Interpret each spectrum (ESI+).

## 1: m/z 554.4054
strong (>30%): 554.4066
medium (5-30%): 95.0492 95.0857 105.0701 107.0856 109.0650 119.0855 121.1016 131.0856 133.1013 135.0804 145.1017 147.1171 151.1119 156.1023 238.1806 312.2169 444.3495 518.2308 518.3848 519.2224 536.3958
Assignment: Ion formula probably C31H56NO7+. (p = 0.81). RT 441 s.
Peaks: 554.4066: precursor; 536.3958: C31H54NO6+; 518.3848: C31H52NO5+; 312.2169: C17H30NO4+; 238.1806: C14H24NO2+; 156.1023: C8H14NO2+; 151.1119: C10H15O+; 147.1171: C11H15+; 135.0804: C9H11O+; 121.1016: C9H13+; 119.0855: C9H11+; 109.0650: C7H9O+; 107.0856: C8H11+; 105.0701: C8H9+; 95.0857: C7H11+; 95.0492: C6H7O+

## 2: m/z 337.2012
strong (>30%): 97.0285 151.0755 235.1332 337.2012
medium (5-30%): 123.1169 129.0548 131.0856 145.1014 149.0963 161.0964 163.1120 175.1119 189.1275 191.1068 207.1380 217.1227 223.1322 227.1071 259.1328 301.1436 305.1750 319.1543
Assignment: The ion is C19H29O5+. (p = 1.00). RT 440 s.
Peaks: 337.2012: precursor; 305.1750: C18H25O4+; 259.1328: C16H19O3+; 235.1332: C14H19O3+; 223.1322: C13H19O3+; 217.1227: C14H17O2+; 207.1380: C13H19O2+; 191.1068: C12H15O2+; 189.1275: C13H17O+; 175.1119: C12H15O+; 163.1120: C11H15O+; 161.0964: C11H13O+; 151.0755: C9H11O2+; 129.0548: C6H9O3+; 123.1169: C9H15+; 97.0285: C5H5O2+

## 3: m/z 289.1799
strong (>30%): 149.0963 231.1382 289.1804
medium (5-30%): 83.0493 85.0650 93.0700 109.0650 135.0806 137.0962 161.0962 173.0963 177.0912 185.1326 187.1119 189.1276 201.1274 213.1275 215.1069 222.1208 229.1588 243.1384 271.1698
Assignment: The ion is C18H25O3+. (p = 1.00). RT 445 s.
Peaks: 289.1804: precursor; 271.1698: C18H23O2+; 243.1384: C16H19O2+; 231.1382: C15H19O2+; 229.1588: C16H21O+; 215.1069: C14H15O2+; 213.1275: C15H17O+; 201.1274: C14H17O+; 189.1276: C13H17O+; 187.1119: C13H15O+; 185.1326: C14H17+; 177.0912: C11H13O2+; 173.0963: C12H13O+; 161.0962: C11H13O+; 137.0962: C9H13O+; 135.0806: C9H11O+; 109.0650: C7H9O+; 93.0700: C7H9+; 85.0650: C5H9O+; 83.0493: C5H7O+

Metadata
Source given for the study: Ocean Environmental Samples
Mass spectrometer: Q Exactive
Method: Q Exactive
Setting: ocean, CCE P2107 cruise
Data set: 220420 CCEP2107JA EnvMetabOrbi
Keywords: Ocean
